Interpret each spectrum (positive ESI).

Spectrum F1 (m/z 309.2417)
strong (>30%): 95.085 [C7H11+] 81.071 [C6H9+] 93.070 [C7H9+] 109.101 [C8H13+] 107.085 [C8H11+] 79.055 [C6H7+]
medium (5-30%): 121.100 [C9H13+] 91.055 [C7H7+] 135.116 [C10H15+] 67.055 [C5H7+] 105.070 [C8H9+] 105.045 133.101 [C10H13+] 119.084 [C9H11+]
Call: Ion formula C19H33O3+; adduct and structure open. It comes off at 7.0 min.
Structure candidates for C19H34O4 [M+H-H2O]+, most likely first: Avocadyne Acetate, C#CCCCCCCCCCCCC(O)CC(O)COC(C)=O 11%; something else 89%

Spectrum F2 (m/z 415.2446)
strong (>30%): 415.244 [C23H36NaO5+ precursor] 313.212 [C19H30NaO2+]
medium (5-30%): 314.216 337.212 [C21H30NaO2+ (C2H6O3 lost)]
weak (<5%): 355.223 [C21H32NaO3+ (C2H4O2 lost)] 338.215 125.021
Call: Ion C23H36NaO5+, likely [M+Na]+ of C23H36O5; structure open. It comes off at 7.1 min.

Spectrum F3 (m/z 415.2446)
strong (>30%): 415.244 [C23H36NaO5+ precursor] 313.213 [C19H30NaO2+]
medium (5-30%): 314.215 337.214
weak (<5%): 355.225 [C21H32NaO3+ (C2H4O2 lost)] 113.061 [C6H9O2+] 315.224 338.213 125.021 356.228 109.100 81.071
Call: Ion C23H36NaO5+, likely [M+Na]+ of C23H36O5; structure open. It comes off at 7.1 min.

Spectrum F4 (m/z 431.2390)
strong (>30%): 431.239 329.208
medium (5-30%): 331.225 355.223 373.235 353.207 [C21H30NaO3+ (C2H6O3 lost)] 330.212 333.241 371.215 [C21H32NaO4+ (C2H4O2 lost)] 295.151
weak (<5%): 175.112 [C12H15O+] 131.082 95.085 [C7H11+] 107.047 [C5H8NaO+]
Call: Ion C23H36NaO6+, likely [M+Na]+ of C23H36O6; structure open. Class: Steroids and steroid derivatives. It comes off at 6.8 min.
Structure candidates for C23H36O6 [M+Na]+, most likely first: CC(=O)OCC(=O)C1(O)CCC2C3CCC4CC(O)CCC4(C)C3C(O)CC21C 28%; CC(=O)OC1CC2C3CCC(O)(C(C)=O)C3(C)CCC2C2(C)CCC(O)CC12O 6%; CC(=O)OC1CC2CC(O)CCC2(C)C2CC(OC(C)=O)C3(C)C(O)CCC3C12 4%; something else 62%

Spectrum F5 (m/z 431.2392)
strong (>30%): 431.239 [C23H36NaO6+ precursor] 329.208
medium (5-30%): 330.212 373.233 [C21H34NaO4+ (C2H2O2 lost)] 353.210 321.279
weak (<5%): 133.065 [C9H9O+] 371.218 [C21H32NaO4+ (C2H4O2 lost)] 293.131 331.226 322.284 135.118 [C10H15+] 81.033 [C5H5O+] 429.227
Call: Ion C23H36NaO6+, likely [M+Na]+ of C23H36O6; structure open. Class: Steroids and steroid derivatives. It comes off at 6.9 min.
Structure candidates for C23H36O6 [M+Na]+, most likely first: CC(=O)OCC(=O)C1(O)CCC2C3CCC4CC(O)CCC4(C)C3C(O)CC21C 28%; CC(=O)OC1CC2C3CCC(O)(C(C)=O)C3(C)CCC2C2(C)CCC(O)CC12O 6%; CC(=O)OC1CC2CC(O)CCC2(C)C2CC(OC(C)=O)C3(C)C(O)CCC3C12 4%; something else 62%

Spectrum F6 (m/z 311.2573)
strong (>30%): 95.085 [C7H11+] 81.070 [C6H9+] 109.101 [C8H13+]
medium (5-30%): 121.101 [C9H13+] 93.070 [C7H9+] 107.086 [C8H11+] 135.117 [C10H15+] 67.055 [C5H7+] 79.055 [C6H7+] 149.132 [C11H17+] 123.117 [C9H15+] 83.086 [C6H11+] 97.100 [C7H13+] 96.089
Call: Ion formula C19H35O3+; adduct and structure open. Class: Fatty Acyls. It comes off at 7.7 min.

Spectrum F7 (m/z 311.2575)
strong (>30%): 95.086 [C7H11+] 81.070 [C6H9+] 109.100 [C8H13+] 135.116 [C10H15+]
medium (5-30%): 121.099 107.085 [C8H11+] 93.069 [C7H9+] 67.055 [C5H7+] 123.117 [C9H15+] 79.055 [C6H7+] 105.045 251.238 [C17H31O+ (C2H4O2 lost)] 97.101 [C7H13+] 149.138
Call: Ion formula C19H35O3+; adduct and structure open. Class: Fatty Acyls. It comes off at 7.5 min.

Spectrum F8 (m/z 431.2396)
strong (>30%): 431.240 [C23H36NaO6+ precursor]
medium (5-30%): 329.207 [C19H30NaO3+] 195.138 [C12H19O2+] 331.224 353.208 330.211
weak (<5%): 333.240 371.220 [C21H32NaO4+ (C2H4O2 lost)] 295.153 373.233 317.245 81.034 [C5H5O+] 125.021 [C4H6NaO3+] 355.224
Call: Ion C23H36NaO6+, likely [M+Na]+ of C23H36O6; structure open. It comes off at 6.7 min.

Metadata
Source given for the study: food metagenome
Mass spectrometer: maXis
Sample: method: C18 reverse phase, positive ESI, maXis Impact HD; material: food; extract: ethanol-water
Study: GFOP - Food - Plate1-26;28
Accession: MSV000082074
